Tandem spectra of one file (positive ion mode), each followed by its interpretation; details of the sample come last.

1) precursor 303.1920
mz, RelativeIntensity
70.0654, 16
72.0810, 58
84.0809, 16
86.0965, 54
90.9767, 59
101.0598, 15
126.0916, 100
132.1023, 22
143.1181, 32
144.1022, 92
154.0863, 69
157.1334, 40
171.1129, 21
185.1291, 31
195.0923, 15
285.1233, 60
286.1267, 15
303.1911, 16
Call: C14H27N2O5+; most likely C14H26N2O5 as [M+H]+. No structure assigned. tR 133 s.
Annotated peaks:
  70.0654 C4H8N+
  72.0810 C4H10N+
  84.0809 C5H10N+
  86.0965 C5H12N+
  101.0598 C5H9O2+
  126.0916 C7H12NO+
  132.1023 C6H14NO2+
  143.1181 C7H15N2O+
  144.1022 C7H14NO2+
  154.0863 C8H12NO2+
  157.1334 C8H17N2O+
  171.1129 C8H15N2O2+
  185.1291 C9H17N2O2+
  303.1911 C14H27N2O5+ (precursor)

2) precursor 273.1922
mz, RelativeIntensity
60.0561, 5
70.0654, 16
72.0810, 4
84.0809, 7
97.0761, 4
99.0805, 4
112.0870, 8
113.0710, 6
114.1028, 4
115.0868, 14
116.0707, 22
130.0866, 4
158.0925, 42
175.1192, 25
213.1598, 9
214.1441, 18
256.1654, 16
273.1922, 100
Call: Tentative: Arg-C6:0 (C12H24N4O3, [M+H]+), CCCCCC(=O)NC(CCCN=C(N)N)C(=O)O, or a close isomer. tR 126 s.
Annotated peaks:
  70.0654 C4H8N+
  72.0810 C4H10N+
  97.0761 C5H9N2+
  99.0805 C6H11O+
  112.0870 C5H10N3+
  113.0710 C5H9N2O+
  114.1028 C5H12N3+
  115.0868 C5H11N2O+
  116.0707 C5H10NO2+
  158.0925 C6H12N3O2+
  175.1192 C6H15N4O2+
  213.1598 C11H21N2O2+
  214.1441 C11H20NO3+
  256.1654 C12H22N3O3+
  273.1922 C12H25N4O3+ (precursor)

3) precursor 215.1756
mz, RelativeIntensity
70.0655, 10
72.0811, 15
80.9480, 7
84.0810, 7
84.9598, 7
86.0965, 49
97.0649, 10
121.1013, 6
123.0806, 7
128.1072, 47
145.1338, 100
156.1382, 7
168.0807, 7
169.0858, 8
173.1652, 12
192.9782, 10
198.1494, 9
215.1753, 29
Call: The ion is C11H23N2O2+. Likely class: Carboxylic acids and derivatives. tR 136 s.
Annotated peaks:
  70.0655 C4H8N+
  72.0811 C4H10N+
  84.0810 C5H10N+
  86.0965 C5H12N+
  97.0649 C6H9O+
  121.1013 C9H13+
  123.0806 C8H11O+
  128.1072 C7H14NO+
  145.1338 C7H17N2O+
  156.1382 C9H18NO+
  173.1652 C9H21N2O+
  198.1494 C11H20NO2+
  215.1753 C11H23N2O2+ (precursor)

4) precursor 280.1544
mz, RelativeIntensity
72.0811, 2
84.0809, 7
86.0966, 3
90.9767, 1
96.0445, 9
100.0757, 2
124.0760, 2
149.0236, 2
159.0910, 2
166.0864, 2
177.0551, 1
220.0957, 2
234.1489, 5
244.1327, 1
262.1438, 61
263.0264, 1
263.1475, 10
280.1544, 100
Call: The ion is C15H22NO4+. tR 137 s.
Annotated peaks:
  84.0809 C5H10N+
  86.0966 C5H12N+
  96.0445 C5H6NO+
  234.1489 C14H20NO2+
  262.1438 C15H20NO3+
  280.1544 C15H22NO4+ (precursor)

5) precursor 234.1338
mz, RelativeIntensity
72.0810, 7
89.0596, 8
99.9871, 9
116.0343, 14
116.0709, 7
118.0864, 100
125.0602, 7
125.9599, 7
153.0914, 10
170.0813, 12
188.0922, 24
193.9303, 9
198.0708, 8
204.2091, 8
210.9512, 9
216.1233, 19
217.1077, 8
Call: C10H20NO5+; most likely C10H19NO5 as [M+H]+. No structure assigned. Likely class: Carboxylic acids and derivatives. tR 128 s.
Annotated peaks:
  72.0810 C4H10N+
  89.0596 C4H9O2+
  116.0343 C4H6NO3+
  116.0709 C5H10NO2+
  118.0864 C5H12NO2+
  125.0602 C7H9O2+
  153.0914 C9H13O2+
  170.0813 C8H12NO3+
  188.0922 C8H14NO4+
  216.1233 C10H18NO4+
  217.1077 C10H17O5+
Candidates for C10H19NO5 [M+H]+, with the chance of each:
  CC(C)C(NC(=O)C(O)C(C)(C)O)C(=O)O (in silico) (0.07)
  CC(C)C(NC(=O)C(O)C(C)CO)C(=O)O (in silico) (0.03)
  something else (0.90)

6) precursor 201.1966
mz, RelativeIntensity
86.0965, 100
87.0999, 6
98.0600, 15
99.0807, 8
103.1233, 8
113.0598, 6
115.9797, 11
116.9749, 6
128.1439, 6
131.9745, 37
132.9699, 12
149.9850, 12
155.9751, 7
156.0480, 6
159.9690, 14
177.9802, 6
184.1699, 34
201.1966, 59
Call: C11H25N2O+; most likely C11H24N2O as [M+H]+. No structure assigned. Likely class: Carboximidic acids and derivatives. tR 134 s.
Annotated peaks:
  86.0965 C5H12N+
  98.0600 C5H8NO+
  99.0807 C6H11O+
  103.1233 C5H15N2+
  128.1439 C8H18N+
  184.1699 C11H22NO+
  201.1966 C11H25N2O+ (precursor)
Candidates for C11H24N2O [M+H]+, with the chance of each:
  N-(5-aminopentyl)-4-methylpentanamide, CC(C)CCC(=O)NCCCCCN (in silico) (0.12)
  N-(5-aminopentyl)hexanamide, CCCCCC(=O)NCCCCCN (in silico) (0.05)
  something else (0.83)

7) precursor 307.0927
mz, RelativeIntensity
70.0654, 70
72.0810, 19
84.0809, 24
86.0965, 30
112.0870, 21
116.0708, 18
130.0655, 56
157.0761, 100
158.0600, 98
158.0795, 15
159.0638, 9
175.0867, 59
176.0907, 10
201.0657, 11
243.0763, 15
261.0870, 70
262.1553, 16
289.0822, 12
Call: C14H15N2O6+; most likely C14H14N2O6 as [M+H]+. No structure assigned. tR 130 s.
Annotated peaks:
  70.0654 C4H8N+
  72.0810 C4H10N+
  84.0809 C5H10N+
  116.0708 C5H10NO2+
  130.0655 C9H8N+
  157.0761 C10H9N2+
  158.0600 C10H8NO+
  175.0867 C10H11N2O+
  201.0657 C11H9N2O2+
  243.0763 C13H11N2O3+
  261.0870 C13H13N2O4+
  289.0822 C14H13N2O5+

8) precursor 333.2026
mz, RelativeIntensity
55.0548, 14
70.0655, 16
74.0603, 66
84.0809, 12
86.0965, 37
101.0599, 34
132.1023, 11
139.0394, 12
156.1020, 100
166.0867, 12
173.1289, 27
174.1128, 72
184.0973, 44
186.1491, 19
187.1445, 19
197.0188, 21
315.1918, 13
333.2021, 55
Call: C15H29N2O6+; most likely C15H28N2O6 as [M+H]+. No structure assigned. tR 128 s.
Annotated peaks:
  55.0548 C4H7+
  70.0655 C4H8N+
  74.0603 C3H8NO+
  84.0809 C5H10N+
  86.0965 C5H12N+
  101.0599 C5H9O2+
  132.1023 C6H14NO2+
  139.0394 C7H7O3+
  156.1020 C8H14NO2+
  166.0867 C9H12NO2+
  173.1289 C8H17N2O2+
  174.1128 C8H16NO3+
  184.0973 C9H14NO3+
  186.1491 C10H20NO2+
  187.1445 C9H19N2O2+
  315.1918 C15H27N2O5+
  333.2021 C15H29N2O6+ (precursor)

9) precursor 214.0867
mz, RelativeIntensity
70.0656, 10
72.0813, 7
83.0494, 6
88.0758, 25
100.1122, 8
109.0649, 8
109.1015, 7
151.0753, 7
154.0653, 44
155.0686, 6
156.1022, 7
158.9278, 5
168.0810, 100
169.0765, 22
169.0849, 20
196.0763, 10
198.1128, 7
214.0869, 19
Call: The ion is C13H12NO2+. tR 124 s.
Annotated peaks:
  83.0494 C5H7O+
  109.0649 C7H9O+
  154.0653 C11H8N+
  168.0810 C12H10N+
  196.0763 C13H10NO+
  214.0869 C13H12NO2+ (precursor)

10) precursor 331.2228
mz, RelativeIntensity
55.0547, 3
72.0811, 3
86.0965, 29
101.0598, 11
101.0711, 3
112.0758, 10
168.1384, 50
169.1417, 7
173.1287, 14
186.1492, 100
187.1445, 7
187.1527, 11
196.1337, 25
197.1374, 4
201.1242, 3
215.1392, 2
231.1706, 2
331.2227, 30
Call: C16H31N2O5+; most likely C16H30N2O5 as [M+H]+. No structure assigned. Likely class: Carboxylic acids and derivatives. tR 124 s.
Annotated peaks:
  86.0965 C5H12N+
  101.0598 C5H9O2+
  112.0758 C6H10NO+
  168.1384 C10H18NO+
  173.1287 C8H17N2O2+
  186.1492 C10H20NO2+
  187.1445 C9H19N2O2+
  196.1337 C11H18NO2+
  331.2227 C16H31N2O5+ (precursor)

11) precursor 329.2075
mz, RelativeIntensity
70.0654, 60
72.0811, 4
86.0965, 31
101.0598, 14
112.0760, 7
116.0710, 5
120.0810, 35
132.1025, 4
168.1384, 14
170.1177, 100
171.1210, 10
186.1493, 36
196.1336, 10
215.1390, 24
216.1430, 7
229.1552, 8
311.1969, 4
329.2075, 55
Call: C16H29N2O5+; most likely C16H28N2O5 as [M+H]+. No structure assigned. tR 129 s.
Annotated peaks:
  70.0654 C4H8N+
  86.0965 C5H12N+
  101.0598 C5H9O2+
  112.0760 C6H10NO+
  116.0710 C5H10NO2+
  120.0810 C8H10N+
  168.1384 C10H18NO+
  170.1177 C9H16NO2+
  186.1493 C10H20NO2+
  196.1336 C11H18NO2+
  215.1390 C10H19N2O3+
  229.1552 C11H21N2O3+
  329.2075 C16H29N2O5+ (precursor)

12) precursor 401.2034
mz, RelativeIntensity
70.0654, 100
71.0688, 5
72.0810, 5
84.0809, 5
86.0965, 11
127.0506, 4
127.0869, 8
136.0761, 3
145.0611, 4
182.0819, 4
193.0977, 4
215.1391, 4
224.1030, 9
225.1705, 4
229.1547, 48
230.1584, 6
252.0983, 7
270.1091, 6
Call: C17H29N4O7+; most likely C17H28N4O7 as [M+H]+. No structure assigned. Likely class: Polypeptides. tR 120 s.
Annotated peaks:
  70.0654 C4H8N+
  72.0810 C4H10N+
  84.0809 C5H10N+
  86.0965 C5H12N+
  127.0506 C5H7N2O2+
  127.0869 C6H11N2O+
  145.0611 C5H9N2O3+
  193.0977 C10H13N2O2+
  224.1030 C10H14N3O3+
  229.1547 C11H21N2O3+
  252.0983 C11H14N3O4+
  270.1091 C11H16N3O5+
Candidates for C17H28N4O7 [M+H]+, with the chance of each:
  CCC(C)C(NC(=O)C1CCCN1C(=O)CNC(=O)C(N)CC(=O)O)C(=O)O (in silico) (0.09)
  CC(C)CC(NC(=O)C1CCCN1C(=O)CNC(=O)C(N)CC(=O)O)C(=O)O (in silico) (0.04)
  something else (0.87)
